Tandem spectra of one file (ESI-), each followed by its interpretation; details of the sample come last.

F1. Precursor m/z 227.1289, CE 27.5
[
- 83.0502, 7 <C5H7O- loss of C7H12O3>
- 84.0216, 5
- 163.1127, 5 <C11H15O- loss of CH2O2 + H2O>
- 165.1282, 3
- 209.1182, 100 <C12H17O3- loss of H2O>
- 210.1216, 3
- 227.1291, 3 <precursor>
]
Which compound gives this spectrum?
Ion formula C12H19O4-; adduct and structure open. Confidence 1.00.

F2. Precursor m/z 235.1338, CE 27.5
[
- 57.0345, 2 <C3H5O- loss of C11H14O2>
- 59.0138, 4 <C2H3O2- loss of C12H16O>
- 69.0346, 6 <C4H5O- loss of C10H14O2>
- 69.9773, 1
- 69.9807, 2
- 71.0501, 4 <C4H7O- loss of C10H12O2>
- 83.0502, 4 <C5H7O- loss of C9H12O2>
- 84.0216, 2
- 92.9279, 2
- 93.0345, 1
- 95.0503, 2 <C6H7O- loss of C8H12O2>
- 97.0658, 5 <C6H9O- loss of C8H10O2>
- 108.0219, 2
- 109.0659, 1
- 110.0375, 1
- 123.0458, 1
- 137.0973, 4 <C9H13O- loss of C5H6O2>
- 151.0754, 1
- 151.1129, 1
- 173.1335, 2 <C13H17- loss of CH2O3>
- 177.1285, 2 <C12H17O- loss of C2H2O2>
- 179.1447, 4 <C12H19O- loss of C2O2>
- 189.1282, 4 <C13H17O- loss of CH2O2>
- 191.1442, 6 <C13H19O- loss of CO2>
- 207.1391, 39 <C13H19O2- loss of CO>
- 208.1426, 1
- 217.1232, 5 <C14H17O2- loss of H2O>
- 235.1339, 100 <precursor>
]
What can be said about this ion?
Ion formula C14H19O3-; adduct and structure open. Confidence 1.00.

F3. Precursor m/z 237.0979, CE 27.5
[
- 55.0187, 12 <C3H3O- loss of C6H14O6>
- 57.0345, 7 <C3H5O- loss of C6H12O6>
- 59.0138, 100 <C2H3O2- loss of C7H14O5>
- 71.0138, 91 <C3H3O2- loss of C6H14O5>
- 73.0295, 38 <C3H5O2- loss of C6H12O5>
- 75.0088, 3
- 83.0138, 20 <C4H3O2- loss of C5H14O5>
- 85.0295, 48 <C4H5O2- loss of C5H12O5>
- 87.0087, 6 <C3H3O3- loss of C6H14O4>
- 89.0245, 17 <C3H5O3- loss of C6H12O4>
- 95.0138, 6 <C5H3O2- loss of C4H14O5>
- 97.0297, 3
- 99.0088, 11 <C4H3O3- loss of C5H14O4>
- 101.0244, 98 <C4H5O3- loss of C5H12O4>
- 113.0244, 42 <C5H5O3- loss of C4H12O4>
- 119.0351, 4 <C4H7O4- loss of C5H10O3>
- 129.0199, 2
- 143.0347, 3
- 159.0298, 8 <C6H7O5- loss of C3H10O2>
- 161.0456, 39 <C6H9O5- loss of C3H8O2>
- 237.0978, 27 <precursor>
]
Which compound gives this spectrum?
Ion formula C9H17O7-; adduct and structure open. Likely class: Organooxygen compounds. Confidence 1.00.

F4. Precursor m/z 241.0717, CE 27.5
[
- 67.0189, 32 <C4H3O- loss of C7H10O5>
- 68.9982, 37 <C3HO2- loss of C8H12O4>
- 69.0345, 7 <C4H5O- loss of C7H8O5>
- 95.0502, 100 <C6H7O- loss of C5H6O5>
- 96.0537, 2
- 101.0244, 57 <C4H5O3- loss of C7H8O3>
- 111.0088, 29 <C5H3O3- loss of C6H10O3>
- 121.0296, 20 <C7H5O2- loss of C4H8O4>
- 123.0452, 7 <C7H7O2- loss of C4H6O4>
- 127.0401, 68 <C6H7O3- loss of C5H6O3>
- 139.0037, 59
- 139.0401, 14 <C7H7O3- loss of C4H6O3>
- 165.0555, 4
]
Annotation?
Ion C11H13O6-, likely [M-H]- of C11H14O6; structure open. Confidence 1.00.
Candidates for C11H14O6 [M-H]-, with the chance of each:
- Elenolic acid, COC(=O)C1=COC(C)C(C=O)C1CC(=O)O 0.26
- 4-formyl-3-(1-methoxy-1,3-dioxopropan-2-yl)hex-4-enoic acid, CC=C(C=O)C(CC(=O)O)C(C=O)C(=O)OC 0.05
- C=CC1C(O)OC=C(C(=O)OC)C1CC(=O)O (in silico) 0.05
- none of these 0.64

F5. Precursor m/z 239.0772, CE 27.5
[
- 59.0138, 100 <C2H3O2- loss of C6H12O6>
- 71.0139, 6 <C3H3O2- loss of C5H12O6>
- 73.0295, 3
- 85.0294, 5 <C4H5O2- loss of C4H10O6>
- 87.0088, 19 <C3H3O3- loss of C5H12O5>
- 89.0246, 3
- 99.0087, 5 <C4H3O3- loss of C4H12O5>
- 101.0244, 4
- 117.0195, 5 <C4H5O4- loss of C4H10O4>
- 125.0247, 3
- 131.0355, 2
- 141.0194, 2
- 161.0456, 18 <C6H9O5- loss of C2H6O3>
- 165.0411, 2
- 179.0562, 79 <C6H11O6- loss of C2H4O2>
- 221.0663, 6 <C8H13O7- loss of H2O>
- 239.0775, 6 <precursor>
]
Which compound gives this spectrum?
Ion formula C8H15O8-; adduct and structure open. Likely class: Organooxygen compounds. Confidence 1.00.

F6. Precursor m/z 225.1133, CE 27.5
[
- 59.0138, 12 <C2H3O2- loss of C10H14O2>
- 69.0346, 3
- 80.0268, 2
- 81.0347, 6 <C5H5O- loss of C7H12O3>
- 83.0503, 5 <C5H7O- loss of C7H10O3>
- 84.0215, 4
- 97.0296, 10 <C5H5O2- loss of C7H12O2>
- 109.0659, 59 <C7H9O- loss of C5H8O3>
- 110.0375, 9
- 121.0657, 4 <C8H9O- loss of C4H8O3>
- 135.0819, 8 <C9H11O- loss of C3H6O3>
- 161.0972, 2
- 163.1130, 34 <C11H15O- loss of CH2O3>
- 181.1235, 17 <C11H17O2- loss of CO2>
- 207.1026, 100 <C12H15O3- loss of H2O>
- 208.1062, 3
- 225.1133, 79 <precursor>
]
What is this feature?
Ion formula C12H17O4-; adduct and structure open. Confidence 1.00.

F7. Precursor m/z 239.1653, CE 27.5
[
- 59.0138, 8 <C2H3O2- loss of C12H20O>
- 61.9883, 1
- 67.9971, 1
- 83.0500, 1 <C5H7O- loss of C9H16O2>
- 85.0295, 4 <C4H5O2- loss of C10H18O>
- 87.0089, 1 <C3H3O3- loss of C11H20>
- 91.0218, 1
- 96.9600, 1
- 101.0608, 1 <C5H9O2- loss of C9H14O>
- 109.0657, 1 <C7H9O- loss of C7H14O2>
- 136.0155, 1
- 139.0400, 1 <C7H7O3- loss of C7H16>
- 154.0640, 3 <C8H10O3-•>
- 160.8427, 1
- 161.0455, 1
- 167.1438, 1 <C11H19O- loss of C3H4O2>
- 179.0562, 6
- 193.1599, 1 <C13H21O- loss of CH2O2>
- 195.1389, 10 <C12H19O2- loss of C2H4O>
- 195.1754, 1 <C13H23O- loss of CO2>
- 211.1703, 10 <C13H23O2- loss of CO>
- 212.1728, 1
- 221.1190, 2
- 221.1547, 4 <C14H21O2- loss of H2O>
- 223.0279, 5
- 224.0068, 1
- 224.0482, 1
- 235.7789, 1
- 239.1653, 100 <precursor>
]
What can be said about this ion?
Ion formula C14H23O3-; adduct and structure open. Confidence 1.00.

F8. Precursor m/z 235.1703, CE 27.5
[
- 59.0138, 4 <C2H3O2- loss of C13H20>
- 83.0502, 1 <C5H7O- loss of C10H16O>
- 163.1495, 1 <C12H19- loss of C3H4O2>
- 191.1805, 2 <C14H23- loss of CO2>
- 217.1600, 1 <C15H21O- loss of H2O>
- 233.1548, 1
- 235.1702, 100 <precursor>
]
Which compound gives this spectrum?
Ion formula C15H23O2-; adduct and structure open. Confidence 1.00.

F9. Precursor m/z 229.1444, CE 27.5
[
- 165.1291, 1
- 167.1442, 34 <C11H19O- loss of CH2O3>
- 211.1340, 50 <C12H19O3- loss of H2O>
- 212.1370, 2
- 229.1444, 100 <precursor>
]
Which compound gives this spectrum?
Ion formula C12H21O4-; adduct and structure open. Likely class: Fatty Acyls. Confidence 1.00.

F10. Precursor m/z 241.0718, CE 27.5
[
- 59.0137, 3
- 67.0189, 28 <C4H3O- loss of C7H10O5>
- 68.9982, 35 <C3HO2- loss of C8H12O4>
- 69.0346, 7 <C4H5O- loss of C7H8O5>
- 95.0138, 2
- 95.0502, 100 <C6H7O- loss of C5H6O5>
- 101.0244, 60 <C4H5O3- loss of C7H8O3>
- 106.0423, 10 <C7H6O-•>
- 111.0088, 32 <C5H3O3- loss of C6H10O3>
- 111.0455, 2
- 121.0296, 28 <C7H5O2- loss of C4H8O4>
- 121.0660, 24 <C8H9O- loss of C3H4O5>
- 123.0451, 8 <C7H7O2- loss of C4H6O4>
- 127.0402, 66 <C6H7O3- loss of C5H6O3>
- 139.0038, 64
- 139.0400, 15 <C7H7O3- loss of C4H6O3>
- 139.0763, 4 <C8H11O2- loss of C3H2O4>
- 149.0247, 3
- 153.0921, 17 <C9H13O2- loss of C2O4>
- 165.0555, 9 <C9H9O3- loss of C2H4O3>
- 197.0815, 4 <C10H13O4- loss of CO2>
- 241.0717, 19 <precursor>
]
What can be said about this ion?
Ion C11H13O6-, likely [M-H]- of C11H14O6; structure open. Confidence 0.99.
Candidates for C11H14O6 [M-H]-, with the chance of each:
- Elenolic acid, COC(=O)C1=COC(C)C(C=O)C1CC(=O)O 0.26
- 4-formyl-3-(1-methoxy-1,3-dioxopropan-2-yl)hex-4-enoic acid, CC=C(C=O)C(CC(=O)O)C(C=O)C(=O)OC 0.05
- C=CC1C(O)OC=C(C(=O)OC)C1CC(=O)O (in silico) 0.05
- none of these 0.64

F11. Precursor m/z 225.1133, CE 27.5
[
- 59.0138, 5 <C2H3O2- loss of C10H14O2>
- 68.9981, 8 <C3HO2- loss of C9H16O2>
- 69.0345, 4 <C4H5O- loss of C8H12O3>
- 71.0139, 1
- 71.0501, 1
- 73.0295, 2 <C3H5O2- loss of C9H12O2>
- 81.0345, 2 <C5H5O- loss of C7H12O3>
- 83.0501, 3 <C5H7O- loss of C7H10O3>
- 93.0346, 2 <C6H5O- loss of C6H12O3>
- 95.0138, 5 <C5H3O2- loss of C7H14O2>
- 95.0504, 8 <C6H7O- loss of C6H10O3>
- 97.0295, 6 <C5H5O2- loss of C7H12O2>
- 99.0451, 2 <C5H7O2- loss of C7H10O2>
- 101.0244, 14 <C4H5O3- loss of C8H12O>
- 106.0425, 2
- 109.0295, 1
- 109.0659, 13 <C7H9O- loss of C5H8O3>
- 110.0374, 6 <C6H6O2-•>
- 111.0452, 1
- 121.0660, 3 <C8H9O- loss of C4H8O3>
- 123.0453, 3 <C7H7O2- loss of C5H10O2>
- 135.0816, 3 <C9H11O- loss of C3H6O3>
- 145.1022, 1
- 151.1128, 2 <C10H15O- loss of C2H2O3>
- 153.1289, 2 <C10H17O- loss of C2O3>
- 155.0351, 7 <C7H7O4- loss of C5H10>
- 161.0970, 3 <C11H13O- loss of CH2O2 + H2O>
- 163.1129, 19 <C11H15O- loss of CH2O3>
- 169.1236, 1
- 179.1074, 4 <C11H15O2- loss of CH2O2>
- 181.0867, 1
- 181.1238, 4 <C11H17O2- loss of CO2>
- 189.0922, 7 <C12H13O2- loss of 2 H2O>
- 197.1178, 3 <C11H17O3- loss of CO>
- 207.1027, 39 <C12H15O3- loss of H2O>
- 225.1132, 100 <precursor>
]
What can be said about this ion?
Ion formula C12H17O4-; adduct and structure open. Confidence 1.00.

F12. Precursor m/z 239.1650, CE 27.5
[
- 59.0138, 28 <C2H3O2- loss of C12H20O>
- 69.0345, 1
- 74.9905, 2
- 83.0502, 4 <C5H7O- loss of C9H16O2>
- 85.0294, 8 <C4H5O2- loss of C10H18O>
- 87.0088, 5 <C3H3O3- loss of C11H20>
- 91.0220, 2
- 93.0008, 2
- 96.9599, 1
- 97.0298, 1
- 99.0086, 2
- 101.0957, 1
- 161.0458, 5
- 171.1189, 1
- 179.0562, 24
- 183.1389, 28 <C11H19O2- loss of C3H4O>
- 195.1390, 5 <C12H19O2- loss of C2H4O>
- 207.1020, 1
- 209.1551, 11 <C13H21O2- loss of CH2O>
- 221.1183, 5
- 221.1547, 50 <C14H21O2- loss of H2O>
- 221.1764, 3
- 222.1578, 2
- 223.0284, 21
- 224.0277, 1
- 224.0480, 2
- 239.1652, 100 <precursor>
]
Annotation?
Ion C14H23O3-, likely [M-H]- of C14H24O3; structure open. Confidence 0.97.

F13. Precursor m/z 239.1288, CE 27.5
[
- 101.0608, 9 <C5H9O2- loss of C8H10O2>
- 109.0659, 5 <C7H9O- loss of C6H10O3>
- 111.0816, 6 <C7H11O- loss of C6H8O3>
- 138.0688, 3
- 139.0401, 14 <C7H7O3- loss of C6H12O>
- 154.0636, 34 <C8H10O3-•>
- 167.1441, 10 <C11H19O- loss of C2O3>
- 179.1078, 5 <C11H15O2- loss of C2H4O2>
- 182.0584, 3
- 195.1390, 100 <C12H19O2- loss of CO2>
- 196.1424, 3
- 239.1290, 9 <precursor>
]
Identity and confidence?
Ion formula C13H19O4-; adduct and structure open. Confidence 0.99.

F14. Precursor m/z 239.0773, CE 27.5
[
- 59.0138, 100 <C2H3O2- loss of C6H12O6>
- 71.0138, 3
- 73.0295, 2
- 78.9590, 11
- 85.0295, 4 <C4H5O2- loss of C4H10O6>
- 87.0088, 18 <C3H3O3- loss of C5H12O5>
- 97.0294, 2
- 99.0088, 5 <C4H3O3- loss of C4H12O5>
- 101.0244, 2
- 117.0193, 4 <C4H5O4- loss of C4H10O4>
- 125.0245, 3
- 136.0168, 6
- 136.9398, 3
- 141.0192, 3
- 161.0455, 17 <C6H9O5- loss of C2H6O3>
- 165.0555, 3
- 167.0350, 2
- 178.9489, 4
- 178.9603, 8
- 179.0561, 79 <C6H11O6- loss of C2H4O2>
- 195.0659, 3
]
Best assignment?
Ion formula C8H15O8-; adduct and structure open. Confidence 1.00.

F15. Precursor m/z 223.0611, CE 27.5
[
- 59.0137, 6 <C2H3O2- loss of C9H8O3>
- 67.0189, 8 <C4H3O- loss of C7H8O4>
- 68.9982, 61 <C3HO2- loss of C8H10O3>
- 69.0346, 100 <C4H5O- loss of C7H6O4>
- 93.0346, 4 <C6H5O- loss of C5H6O4>
- 101.0244, 74 <C4H5O3- loss of C7H6O2>
- 119.0502, 10 <C8H7O- loss of C3H4O4>
- 121.0295, 38 <C7H5O2- loss of C4H6O3>
- 127.0402, 18 <C6H7O3- loss of C5H4O2>
- 135.0448, 2
- 147.0453, 12 <C9H7O2- loss of C2H4O3>
- 149.0244, 18 <C8H5O3- loss of C3H6O2>
- 153.0193, 2
- 161.0609, 2
- 163.0400, 4 <C9H7O3- loss of C2H4O2>
- 179.0713, 11 <C10H11O3- loss of CO2>
- 181.0505, 10 <C9H9O4- loss of C2H2O>
- 191.0353, 4 <C10H7O4- loss of CH4O>
- 223.0610, 7 <precursor>
]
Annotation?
Ion formula C11H11O5-; adduct and structure open. Confidence 0.99.

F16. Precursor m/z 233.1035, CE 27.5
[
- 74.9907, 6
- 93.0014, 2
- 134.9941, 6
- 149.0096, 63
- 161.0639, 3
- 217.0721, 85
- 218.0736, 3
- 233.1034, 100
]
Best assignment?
No confident match or formula.

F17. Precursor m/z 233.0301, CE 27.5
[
- 55.0187, 4
- 57.0345, 22 <C3H5O- loss of C5H4O7>
- 59.0138, 100 <C2H3O2- loss of C6H6O6>
- 67.0190, 5 <C4H3O- loss of C4H6O7>
- 67.0590, 2
- 71.0138, 66 <C3H3O2- loss of C5H6O6>
- 73.0295, 16 <C3H5O2- loss of C5H4O6>
- 74.9015, 3
- 83.0138, 16 <C4H3O2- loss of C4H6O6>
- 85.0296, 15 <C4H5O2- loss of C4H4O6>
- 99.0088, 94 <C4H3O3- loss of C4H6O5>
- 101.0248, 3
- 111.0088, 31 <C5H3O3- loss of C3H6O5>
- 129.0194, 37 <C5H5O4- loss of C3H4O4>
- 173.0089, 8 <C6H5O6- loss of C2H4O2>
- 188.9982, 3
- 215.8001, 2
]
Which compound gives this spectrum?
Ion C8H9O8-, likely [M-H]- of C8H10O8; structure open. Confidence 0.96.

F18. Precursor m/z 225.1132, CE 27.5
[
- 59.0138, 5 <C2H3O2- loss of C10H14O2>
- 81.0344, 3 <C5H5O- loss of C7H12O3>
- 97.0294, 11 <C5H5O2- loss of C7H12O2>
- 99.0087, 3
- 109.0659, 21 <C7H9O- loss of C5H8O3>
- 110.0373, 10
- 121.0661, 2
- 135.0815, 4 <C9H11O- loss of C3H6O3>
- 136.0531, 2
- 142.0275, 2
- 163.1128, 19 <C11H15O- loss of CH2O3>
- 181.1234, 29 <C11H17O2- loss of CO2>
- 207.1025, 82 <C12H15O3- loss of H2O>
- 208.1058, 3
- 225.1131, 100 <precursor>
]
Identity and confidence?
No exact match. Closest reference: 5-(4-methyl-5-oxo-2H-furan-3-yl)pentanoic acid, CC1=C(CCCCC(=O)O)COC1=O ([M-H]- 197.0819), shifted by +28.0313 (+C2H4). So [M-H]- of C12H18O4. The link is tentative. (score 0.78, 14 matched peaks).
